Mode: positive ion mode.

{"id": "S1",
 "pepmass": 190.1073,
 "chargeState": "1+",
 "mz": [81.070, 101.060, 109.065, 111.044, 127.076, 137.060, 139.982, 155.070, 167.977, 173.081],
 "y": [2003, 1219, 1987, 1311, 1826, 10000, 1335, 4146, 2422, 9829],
 "label": ["C6H9+", "C5H9O2+ loss of C3H7NO2", "C7H9O+ loss of CH7NO3", "C6H7O2+ loss of C2H9NO2", "C7H11O2+ loss of CH5NO2", "C8H9O2+ loss of 2 H2O + NH3", "", "C8H11O3+ loss of H2O + NH3", "", "C8H13O4+ loss of NH3"]}
The ion is C8H16NO4+. (p = 1.00). Observed at 75 s.

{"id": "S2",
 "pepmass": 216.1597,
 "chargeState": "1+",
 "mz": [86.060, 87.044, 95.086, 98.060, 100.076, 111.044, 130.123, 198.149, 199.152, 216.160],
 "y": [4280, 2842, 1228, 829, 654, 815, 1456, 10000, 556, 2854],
 "label": ["C4H8NO+", "C4H7O2+", "C7H11+", "C5H8NO+", "C5H10NO+", "C6H7O2+", "C7H16NO+ loss of C4H6O2", "C11H20NO2+ loss of H2O", "", "precursor"]}
Likely formula C11H21NO3 ([M+H]+, ion C11H22NO3+). (p = 0.77). Observed at 105 s.

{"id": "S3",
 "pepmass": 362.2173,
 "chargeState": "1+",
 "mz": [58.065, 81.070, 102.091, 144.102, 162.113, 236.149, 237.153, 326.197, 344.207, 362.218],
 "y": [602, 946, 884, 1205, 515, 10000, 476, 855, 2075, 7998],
 "label": ["C3H8N+", "C6H9+", "C5H12NO+", "C7H14NO2+", "C7H16NO3+", "C10H22NO5+", "", "C17H28NO5+ loss of 2 H2O", "C17H30NO6+ loss of H2O", "precursor"]}
Best formula C17H31NO7 as [M+H]+; not identified further. Observed at 87 s.

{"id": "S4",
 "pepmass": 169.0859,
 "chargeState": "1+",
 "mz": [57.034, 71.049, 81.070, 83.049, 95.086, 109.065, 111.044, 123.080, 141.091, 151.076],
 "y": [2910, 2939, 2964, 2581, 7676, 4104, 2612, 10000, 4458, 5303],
 "label": ["C3H5O+", "C4H7O+ loss of C5H6O2", "C6H9+ loss of C3H4O3", "C5H7O+ loss of C4H6O2", "C7H11+ loss of C2H2O3", "C7H9O+ loss of C2H4O2", "C6H7O2+ loss of C3H6O", "C8H11O+ loss of CH2O2", "C8H13O2+ loss of CO", "C9H11O2+ loss of H2O"]}
The ion is C9H13O3+. (p = 1.00). Observed at 87 s.
Ranked candidates for C9H12O3 [M+H]+: 3-methyl-2-(3-oxobutyl)-2H-furan-5-one, CC(=O)CCC1OC(=O)C=C1C: 0.18; Epoxyoxophorone, CC1(C)CC(=O)C2OC2(C)C1=O: 0.04; 2-(3-oxobutyl)cyclopentane-1,3-dione, CC(=O)CCC1C(=O)CCC1=O: 0.03; CC(=O)CCC1=C(C)COC1=O (in silico): 0.03; something else: 0.72

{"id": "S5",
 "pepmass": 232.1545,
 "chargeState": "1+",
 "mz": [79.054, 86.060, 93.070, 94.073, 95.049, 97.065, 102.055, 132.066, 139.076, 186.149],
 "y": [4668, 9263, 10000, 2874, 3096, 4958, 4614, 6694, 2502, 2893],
 "label": ["C6H7+", "C4H8NO+", "C7H9+", "", "C6H7O+", "C6H9O+", "C4H8NO2+", "C5H10NO3+", "C8H11O2+ loss of C3H11NO2", "C10H20NO2+ loss of CH2O2"]}
The ion is C11H22NO4+. (p = 0.97). Observed at 101 s.

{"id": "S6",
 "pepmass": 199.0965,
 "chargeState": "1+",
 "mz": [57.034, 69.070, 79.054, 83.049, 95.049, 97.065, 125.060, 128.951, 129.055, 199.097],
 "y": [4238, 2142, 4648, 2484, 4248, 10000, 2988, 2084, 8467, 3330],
 "label": ["C3H5O+", "C5H9+", "C6H7+", "C5H7O+", "C6H7O+", "C6H9O+", "C7H9O2+ loss of C3H6O2", "", "C6H9O3+ loss of C4H6O", "precursor"]}
The ion is C10H15O4+. (p = 1.00). Observed at 90 s.

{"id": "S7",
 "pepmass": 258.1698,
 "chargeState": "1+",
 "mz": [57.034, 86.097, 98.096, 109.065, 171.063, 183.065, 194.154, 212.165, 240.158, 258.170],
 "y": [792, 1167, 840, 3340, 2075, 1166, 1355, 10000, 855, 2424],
 "label": ["C3H5O+", "C5H12N+", "C6H12N+", "C7H9O+", "", "", "C12H20NO+ loss of CH2O2 + H2O", "C12H22NO2+ loss of CH2O2", "C13H22NO3+ loss of H2O", "precursor"]}
Likely formula C13H23NO4 ([M+H]+, ion C13H24NO4+). Class: Carboxylic acids and derivatives. (p = 0.96). Observed at 79 s.

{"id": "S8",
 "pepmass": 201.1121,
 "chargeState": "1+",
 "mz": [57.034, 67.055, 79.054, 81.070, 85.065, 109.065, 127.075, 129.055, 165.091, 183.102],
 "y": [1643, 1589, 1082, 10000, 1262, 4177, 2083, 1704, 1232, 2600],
 "label": ["C3H5O+", "C5H7+", "C6H7+", "C6H9+", "C5H9O+", "C7H9O+ loss of C3H8O3", "C7H11O2+ loss of C3H6O2", "C6H9O3+ loss of C4H8O", "C10H13O2+ loss of 2 H2O", "C10H15O3+ loss of H2O"]}
The ion is C10H17O4+. (p = 1.00). Observed at 72 s.

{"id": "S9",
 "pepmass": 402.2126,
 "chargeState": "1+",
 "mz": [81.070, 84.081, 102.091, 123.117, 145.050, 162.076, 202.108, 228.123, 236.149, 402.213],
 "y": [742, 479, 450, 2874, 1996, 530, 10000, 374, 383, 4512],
 "label": ["C6H9+", "C5H10N+", "C5H12NO+", "C9H15+", "C6H9O4+", "C6H12NO4+", "C9H16NO4+", "", "", "precursor"]}
Likely formula C19H31NO8 ([M+H]+, ion C19H32NO8+). Class: Carboxylic acids and derivatives. (p = 0.98). Observed at 96 s.
Ranked candidates for C19H31NO8 [M+H]+: CC1(C)CC(OC(=O)CCC(=O)O)CC(C)(C)N1CCOC(=O)CCC(=O)O (in silico): 0.22; something else: 0.78

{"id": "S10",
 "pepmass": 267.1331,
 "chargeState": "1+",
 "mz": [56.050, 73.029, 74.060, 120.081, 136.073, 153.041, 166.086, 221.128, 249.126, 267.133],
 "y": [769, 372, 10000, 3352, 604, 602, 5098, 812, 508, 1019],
 "label": ["C3H6N+", "C3H5O2+", "C3H8NO+", "C8H10N+ phenylalanine immonium", "", "", "C9H12NO2+ (*NC(Cc1ccccc1)C(=O)O)", "C12H17N2O2+ loss of CH2O2", "", "precursor"]}
[M+H]+, C13H18N2O4, CC(O)C(N)C(=O)NC(Cc1ccccc1)C(=O)O, H-Thr-Phe-OH [level 2]. Compound class: Carboxylic acids and derivatives. Observed at 61 s.

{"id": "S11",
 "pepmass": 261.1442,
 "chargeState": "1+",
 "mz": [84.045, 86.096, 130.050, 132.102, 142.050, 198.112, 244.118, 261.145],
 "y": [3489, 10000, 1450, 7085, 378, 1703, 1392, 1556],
 "label": ["C4H6NO+", "C5H12N+", "C5H8NO3+", "C6H14NO2+", "C6H8NO3+", "C10H16NO3+ loss of CH5NO2", "C11H18NO5+ loss of NH3", "precursor"]}
[M+H]+ of gamma-Glutamylleucine (C11H20N2O5); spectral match. CC(C)CC(NC(=O)CCC(N)C(=O)O)C(=O)O Stereochemistry is not determined. Belongs to Organic acids and derivatives > Carboxylic acids and derivatives. Observed at 65 s.

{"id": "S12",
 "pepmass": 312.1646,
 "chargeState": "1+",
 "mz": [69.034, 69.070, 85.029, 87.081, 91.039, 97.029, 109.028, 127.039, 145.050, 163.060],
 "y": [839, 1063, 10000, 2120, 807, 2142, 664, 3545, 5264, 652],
 "label": ["C4H5O+", "C5H9+", "C4H5O2+", "C5H11O+", "C3H7O3+", "C5H5O2+", "C6H5O2+", "C6H7O3+", "C6H9O4+", "C6H11O5+"]}
Likely formula C12H22O8 ([M+NH4]+, ion C12H26NO8+). (p = 0.99). Observed at 86 s.

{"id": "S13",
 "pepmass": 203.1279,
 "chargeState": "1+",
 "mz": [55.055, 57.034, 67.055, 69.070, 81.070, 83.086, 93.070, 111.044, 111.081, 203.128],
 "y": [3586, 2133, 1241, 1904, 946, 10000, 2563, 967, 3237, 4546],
 "label": ["C4H7+", "C3H5O+", "C5H7+", "C5H9+", "C6H9+", "C6H11+", "C7H9+", "C6H7O2+ loss of C4H12O2", "C7H11O+ loss of C3H8O3", "precursor"]}
The ion is C10H19O4+. (p = 1.00). Observed at 100 s.
Ranked candidates: O=C(CCCCCCO)OCC(O)CO as [M+H-H2O]+ (in silico): 0.11; 2,3-dihydroxypropyl hept-4-enoate, CCC=CCCC(=O)OCC(O)CO as [M+H]+: 0.04; something else: 0.85

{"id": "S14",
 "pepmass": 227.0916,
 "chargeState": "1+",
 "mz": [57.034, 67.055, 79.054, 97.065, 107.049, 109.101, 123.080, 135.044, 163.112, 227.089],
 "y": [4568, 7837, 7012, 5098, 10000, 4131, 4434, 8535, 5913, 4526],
 "label": ["C3H5O+", "C5H7+", "C6H7+", "C6H9O+", "C7H7O+", "C8H13+", "C8H11O+", "C8H7O2+ loss of C3H8O3", "", "precursor"]}
Precursor ion composition C11H15O5+; no structure assigned. Observed at 94 s.

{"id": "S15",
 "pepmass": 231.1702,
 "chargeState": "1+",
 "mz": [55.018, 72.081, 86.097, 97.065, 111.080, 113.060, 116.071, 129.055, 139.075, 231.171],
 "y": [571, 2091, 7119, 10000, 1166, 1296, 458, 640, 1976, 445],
 "label": ["C3H3O+", "C4H10N+", "C5H12N+", "C6H9O+", "C7H11O+", "C6H9O2+", "C5H10NO2+", "C6H9O3+", "C8H11O2+ loss of C3H12N2O", "precursor"]}
Likely formula C11H22N2O3 ([M+H]+, ion C11H23N2O3+). Class: Carboxylic acids and derivatives. (p = 0.96). Observed at 57 s.

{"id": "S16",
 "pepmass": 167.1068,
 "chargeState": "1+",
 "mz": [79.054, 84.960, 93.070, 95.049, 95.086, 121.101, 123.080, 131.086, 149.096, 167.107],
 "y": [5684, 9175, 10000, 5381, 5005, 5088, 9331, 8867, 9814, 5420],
 "label": ["C6H7+ loss of C4H8O2", "", "C7H9+ loss of C3H6O2", "C6H7O+ loss of C4H8O", "C7H11+ loss of C3H4O2", "C9H13+ loss of CH2O2", "C8H11O+ loss of C2H4O", "C10H11+ loss of 2 H2O", "C10H13O+ loss of H2O", "precursor"]}
The ion is C10H15O2+. (p = 0.99). Observed at 101 s.

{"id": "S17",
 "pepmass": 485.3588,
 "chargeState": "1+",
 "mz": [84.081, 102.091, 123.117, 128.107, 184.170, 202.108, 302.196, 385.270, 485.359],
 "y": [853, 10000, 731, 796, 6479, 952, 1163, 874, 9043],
 "label": ["C5H10N+", "C5H12NO+", "C9H15+", "C7H14NO+", "C11H22NO+", "C9H16NO4+", "C15H28NO5+", "C20H37N2O5+", "precursor"]}
Likely formula C26H48N2O6 ([M+H]+, ion C26H49N2O6+). Class: Piperidines. (p = 0.98). Observed at 96 s.
Ranked candidates for C26H48N2O6 [M+H]+: CC1(C)CC(OC(=O)CCC(=O)OC2CC(C)(C)N(CCO)C(C)(C)C2)CC(C)(C)N1CCO: 0.49; CCON1C(C)(C)CC(OC(=O)CCC(=O)OC2CC(C)(C)N(OCC)C(C)(C)C2)CC1(C)C: 0.05; something else: 0.46

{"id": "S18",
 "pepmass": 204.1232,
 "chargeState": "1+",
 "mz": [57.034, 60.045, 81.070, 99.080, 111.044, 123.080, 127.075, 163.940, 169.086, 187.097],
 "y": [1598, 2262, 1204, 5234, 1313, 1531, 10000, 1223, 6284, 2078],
 "label": ["C3H5O+", "", "C6H9+", "C6H11O+", "C6H7O2+ loss of C3H11NO2", "C8H11O+ loss of CH7NO3", "C7H11O2+ loss of C2H7NO2", "", "C9H13O3+ loss of H2O + NH3", "C9H15O4+ loss of NH3"]}
The ion is C9H18NO4+. (p = 0.98). Observed at 79 s.

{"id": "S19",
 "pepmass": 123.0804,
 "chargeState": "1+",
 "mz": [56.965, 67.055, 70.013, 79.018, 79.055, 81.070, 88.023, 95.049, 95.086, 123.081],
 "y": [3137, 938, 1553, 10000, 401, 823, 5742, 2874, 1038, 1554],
 "label": ["", "C5H7+ loss of C3H4O", "", "C5H3O+ loss of C3H8", "C6H7+ loss of C2H4O", "C6H9+ loss of C2H2O", "", "C6H7O+ loss of C2H4", "C7H11+ loss of CO", "precursor"]}
Likely formula C8H10O ([M+H]+, ion C8H11O+). (p = 0.97). Observed at 100 s.

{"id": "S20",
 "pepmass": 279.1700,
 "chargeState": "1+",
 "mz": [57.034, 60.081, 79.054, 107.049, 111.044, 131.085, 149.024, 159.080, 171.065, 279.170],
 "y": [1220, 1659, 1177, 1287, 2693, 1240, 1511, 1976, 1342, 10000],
 "label": ["C3H5O+", "C3H10N+", "C6H7+", "C7H7O+", "C6H7O2+", "C10H11+", "C8H5O3+", "C11H11O+", "", "precursor"]}
Best ion formula, uncertain: C15H23N2O3+. (p = 0.70). Observed at 99 s.

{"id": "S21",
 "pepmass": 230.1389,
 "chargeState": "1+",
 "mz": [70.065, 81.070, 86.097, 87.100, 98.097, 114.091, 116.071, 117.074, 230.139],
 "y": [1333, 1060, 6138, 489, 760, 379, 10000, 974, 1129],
 "label": ["C4H8N+", "C6H9+", "C5H12N+", "", "C6H12N+", "", "C5H10NO2+", "", "precursor"]}
The ion is C11H20NO4+. Class: Carboxylic acids and derivatives. (p = 1.00). Observed at 64 s.

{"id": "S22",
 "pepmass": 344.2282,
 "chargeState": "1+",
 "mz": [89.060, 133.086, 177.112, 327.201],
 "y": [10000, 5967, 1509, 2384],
 "label": ["C4H9O2+ (*CCOCCO)", "C6H13O3+ (*CCOCCOCCO)", "C8H17O4+ (*CCOCCOCCOCCO)", "C14H31O8+ loss of NH3"]}
C14H30O8, seen as [M+NH4]+; assigned to heptaethylene glycol, OCCOCCOCCOCCOCCOCCOCCO. Class: Organooxygen compounds. (p = 0.96). Observed at 100 s.
Ranked candidates for C14H30O8 [M+NH4]+: heptaethylene glycol, OCCOCCOCCOCCOCCOCCOCCO: 0.96; something else: 0.04

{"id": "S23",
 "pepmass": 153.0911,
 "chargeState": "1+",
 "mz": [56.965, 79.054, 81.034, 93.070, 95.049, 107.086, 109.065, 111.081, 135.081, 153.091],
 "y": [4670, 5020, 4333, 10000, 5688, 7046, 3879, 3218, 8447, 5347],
 "label": ["", "C6H7+ loss of C3H6O2", "C5H5O+ loss of C4H8O", "C7H9+ loss of C2H4O2", "C6H7O+ loss of C3H6O", "C8H11+ loss of CH2O2", "C7H9O+ loss of C2H4O", "C7H11O+ loss of C2H2O", "C9H11O+ loss of H2O", "precursor"]}
The ion is C9H13O2+. (p = 1.00). Observed at 105 s.

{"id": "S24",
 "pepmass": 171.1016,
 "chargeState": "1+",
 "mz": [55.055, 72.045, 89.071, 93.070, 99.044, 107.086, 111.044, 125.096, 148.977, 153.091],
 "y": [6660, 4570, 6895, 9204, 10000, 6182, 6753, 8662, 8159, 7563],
 "label": ["C4H7+", "", "", "C7H9+ loss of C2H6O3", "C5H7O2+ loss of C4H8O", "C8H11+ loss of CH2O2 + H2O", "C6H7O2+ loss of C3H8O", "C8H13O+ loss of CH2O2", "", "C9H13O2+ loss of H2O"]}
Likely formula C9H14O3 ([M+H]+, ion C9H15O3+). (p = 0.94). Observed at 98 s.

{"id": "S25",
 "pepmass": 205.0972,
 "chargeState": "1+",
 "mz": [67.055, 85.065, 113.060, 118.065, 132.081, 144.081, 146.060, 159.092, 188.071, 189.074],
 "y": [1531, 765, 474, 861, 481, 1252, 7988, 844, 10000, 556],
 "label": ["", "", "", "C8H8N+ loss of C3H5NO2", "C9H10N+ loss of C2H3NO2", "C10H10N+ loss of CH3NO2", "C9H8NO+ loss of C2H5NO", "C10H11N2+ loss of CH2O2", "C11H10NO2+ loss of NH3", ""]}
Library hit: Tryptophan; C11H12N2O2; [M+H]+; NC(Cc1c[nH]c2ccccc12)C(=O)O. Alternative with the same formula: O=C(O)CNCc1c[nH]c2ccccc12. Compound class: Indoles and derivatives. Observed at 55 s.

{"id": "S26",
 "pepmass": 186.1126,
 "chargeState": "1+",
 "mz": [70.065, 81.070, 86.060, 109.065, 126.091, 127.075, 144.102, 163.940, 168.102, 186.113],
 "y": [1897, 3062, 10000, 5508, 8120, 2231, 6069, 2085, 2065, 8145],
 "label": ["C4H8N+", "C6H9+", "C4H8NO+", "C7H9O+ loss of C2H7NO2", "C7H12NO+ loss of C2H4O2", "C7H11O2+ loss of C2H5NO", "C7H14NO2+ loss of C2H2O", "", "C9H14NO2+ loss of H2O", "precursor"]}
The ion is C9H16NO3+. (p = 0.98). Observed at 93 s.

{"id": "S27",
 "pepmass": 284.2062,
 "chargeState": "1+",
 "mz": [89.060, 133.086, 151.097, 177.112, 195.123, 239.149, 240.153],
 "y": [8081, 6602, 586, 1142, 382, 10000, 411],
 "label": ["C4H9O2+", "C6H13O3+", "C6H15O4+", "", "", "C10H23O6+ loss of C2H7N", ""]}
Likely formula C12H26O6 ([M+NH4]+, ion C12H30NO6+). Class: Organooxygen compounds. (p = 0.92). Observed at 58 s.
Ranked candidates for C12H26O6 [M+NH4]+: 3,6,9,12,15-Pentaoxaheptadecan-1-ol, CCOCCOCCOCCOCCOCCO: 0.54; something else: 0.46

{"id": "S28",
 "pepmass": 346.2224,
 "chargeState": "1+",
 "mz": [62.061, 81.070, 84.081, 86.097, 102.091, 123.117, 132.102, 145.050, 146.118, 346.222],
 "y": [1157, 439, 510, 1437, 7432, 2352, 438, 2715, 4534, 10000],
 "label": ["C2H8NO+", "C6H9+", "C5H10N+", "C5H12N+", "C5H12NO+", "C9H15+", "C6H14NO2+", "C6H9O4+", "C7H16NO2+", "precursor"]}
Likely formula C17H31NO6 ([M+H]+, ion C17H32NO6+). (p = 0.93). Observed at 84 s.
Ranked candidates for C17H31NO6 [M+H]+: CC1(C)CC(O)CC(C)(C)N1CCOCCOC(=O)CCC(=O)O (in silico): 0.15; something else: 0.85

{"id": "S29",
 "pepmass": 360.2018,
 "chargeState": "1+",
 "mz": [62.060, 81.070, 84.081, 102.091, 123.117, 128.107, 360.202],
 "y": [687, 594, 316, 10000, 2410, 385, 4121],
 "label": ["C2H8NO+", "C6H9+", "", "C5H12NO+", "C9H15+", "", "precursor"]}
Likely formula C17H29NO7 ([M+H]+, ion C17H30NO7+). (p = 0.92). Observed at 75 s.
Ranked candidates for C17H29NO7 [M+H]+: CC1(C)CC(OC(=O)CC(CC(=O)O)C(=O)O)CC(C)(C)N1CCO (in silico): 0.13; something else: 0.87

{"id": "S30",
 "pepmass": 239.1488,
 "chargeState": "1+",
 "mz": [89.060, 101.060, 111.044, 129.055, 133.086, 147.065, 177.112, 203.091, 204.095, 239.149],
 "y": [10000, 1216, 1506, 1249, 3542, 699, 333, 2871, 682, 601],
 "label": ["C4H9O2+", "C5H9O2+", "C6H7O2+", "C6H9O3+", "C6H13O3+", "", "", "", "", "precursor"]}
The ion is C10H23O6+. Class: Organooxygen compounds. May be an in-source fragment. (p = 0.99). Observed at 58 s.

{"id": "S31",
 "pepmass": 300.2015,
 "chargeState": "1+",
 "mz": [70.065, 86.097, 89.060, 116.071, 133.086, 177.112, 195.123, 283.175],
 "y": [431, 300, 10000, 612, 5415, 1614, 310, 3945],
 "label": ["", "", "C4H9O2+ (*CCOCCO)", "", "C6H13O3+ (*CCOCCOCCO)", "", "", "C12H27O7+ loss of NH3"]}
C12H26O7, seen as [M+NH4]+; assigned to Hexaethylene glycol, OCCOCCOCCOCCOCCOCCO. Class: Organooxygen compounds. (p = 0.94). Observed at 90 s.
Ranked candidates for C12H26O7 [M+NH4]+: Hexaethylene glycol, OCCOCCOCCOCCOCCOCCO: 0.94; something else: 0.06

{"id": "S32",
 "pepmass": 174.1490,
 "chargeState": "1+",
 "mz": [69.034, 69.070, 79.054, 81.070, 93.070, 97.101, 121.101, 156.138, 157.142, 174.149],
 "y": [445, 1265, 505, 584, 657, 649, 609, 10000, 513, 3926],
 "label": ["C4H5O+", "C5H9+", "C6H7+ loss of C3H13NO2", "C6H9+ loss of C3H11NO2", "C7H9+ loss of C2H11NO2", "C7H13+ loss of C2H7NO2", "C9H13+ loss of 2 H2O + NH3", "C9H18NO+ loss of H2O", "", "precursor"]}
Likely formula C9H19NO2 ([M+H]+, ion C9H20NO2+). (p = 0.82). Observed at 95 s.

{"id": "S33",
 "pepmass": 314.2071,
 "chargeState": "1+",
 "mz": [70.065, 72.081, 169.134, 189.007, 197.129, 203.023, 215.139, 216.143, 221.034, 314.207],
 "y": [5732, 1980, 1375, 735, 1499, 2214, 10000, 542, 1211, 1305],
 "label": ["C4H8N+", "C4H10N+", "C9H17N2O+", "", "C10H17N2O2+", "", "C10H19N2O3+ loss of C5H9NO", "", "", "precursor"]}
Likely formula C15H27N3O4 ([M+H]+, ion C15H28N3O4+). (p = 0.95). Observed at 74 s.
Ranked candidates for C15H27N3O4 [M+H]+: Val-Pro-Val, CC(C)C(N)C(=O)N1CCCC1C(=O)NC(C(=O)O)C(C)C: 0.22; Pro-Val-Val, CC(C)C(NC(=O)C(NC(=O)C1CCCN1)C(C)C)C(=O)O: 0.08; Val-Val-Pro, CC(C)C(N)C(=O)NC(C(=O)N1CCCC1C(=O)O)C(C)C: 0.06; something else: 0.64

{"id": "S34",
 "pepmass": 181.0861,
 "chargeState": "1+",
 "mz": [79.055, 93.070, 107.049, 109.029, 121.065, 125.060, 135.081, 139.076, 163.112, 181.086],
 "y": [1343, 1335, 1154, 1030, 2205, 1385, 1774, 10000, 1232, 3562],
 "label": ["C6H7+", "C7H9+ loss of C3H4O3", "C7H7O+ loss of C3H6O2", "C6H5O2+ loss of C4H8O", "C8H9O+ loss of C2H4O2", "C7H9O2+ loss of C3H4O", "C9H11O+ loss of CH2O2", "C8H11O2+ loss of C2H2O", "", "precursor"]}
The ion is C10H13O3+. (p = 1.00). Observed at 94 s.

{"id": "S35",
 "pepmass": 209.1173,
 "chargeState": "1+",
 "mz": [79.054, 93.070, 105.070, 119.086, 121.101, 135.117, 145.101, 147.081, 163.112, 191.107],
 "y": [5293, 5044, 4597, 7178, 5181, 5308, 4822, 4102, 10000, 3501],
 "label": ["C6H7+", "C7H9+", "C8H9+", "C9H11+ loss of C3H6O3", "C9H13+ loss of C3H4O3", "C10H15+ loss of C2H2O3", "C11H13+ loss of CH2O2 + H2O", "C10H11O+ loss of C2H6O2", "C11H15O+ loss of CH2O2", "C12H15O2+ loss of H2O"]}
The ion is C12H17O3+. (p = 1.00). Observed at 70 s.

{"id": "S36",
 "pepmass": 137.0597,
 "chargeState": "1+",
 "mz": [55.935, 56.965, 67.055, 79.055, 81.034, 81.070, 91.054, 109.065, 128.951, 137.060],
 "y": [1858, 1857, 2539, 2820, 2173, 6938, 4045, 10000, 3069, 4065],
 "label": ["", "", "C5H7+ loss of C3H2O2", "C6H7+ loss of C2H2O2", "C5H5O+ loss of C3H4O", "C6H9+ loss of C2O2", "C7H7+ loss of CH2O2", "C7H9O+ loss of CO", "", "precursor"]}
The ion is C8H9O2+. (p = 1.00). Observed at 75 s.

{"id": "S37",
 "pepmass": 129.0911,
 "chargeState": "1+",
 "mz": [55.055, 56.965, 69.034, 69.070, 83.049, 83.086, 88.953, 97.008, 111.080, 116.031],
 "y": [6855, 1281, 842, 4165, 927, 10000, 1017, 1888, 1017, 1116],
 "label": ["C4H7+ loss of C3H6O2", "", "C4H5O+ loss of C3H8O", "C5H9+ loss of C2H4O2", "C5H7O+ loss of C2H6O", "C6H11+ loss of CH2O2", "", "", "C7H11O+ loss of H2O", ""]}
Likely formula C7H12O2 ([M+H]+, ion C7H13O2+). Class: Lactones. (p = 0.98). Observed at 99 s.

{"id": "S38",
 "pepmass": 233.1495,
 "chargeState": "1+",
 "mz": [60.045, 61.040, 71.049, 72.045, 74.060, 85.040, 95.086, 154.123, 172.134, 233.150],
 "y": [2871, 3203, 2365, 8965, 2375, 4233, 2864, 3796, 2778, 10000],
 "label": ["C2H6NO+", "", "C4H7O+", "C3H6NO+", "C3H8NO+", "C3H5N2O+", "C7H11+", "C9H16NO+ loss of CH5NO3", "C9H18NO2+ loss of CH3NO2", "precursor"]}
The ion is C10H21N2O4+. (p = 0.99). Observed at 97 s.

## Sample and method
Source given for the study: environmental samples
MS platform: Q Exactive
Preparation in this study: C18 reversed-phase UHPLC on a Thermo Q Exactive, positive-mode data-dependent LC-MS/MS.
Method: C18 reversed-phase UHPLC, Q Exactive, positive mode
Study: EMP 500 Metabolomics
Tags: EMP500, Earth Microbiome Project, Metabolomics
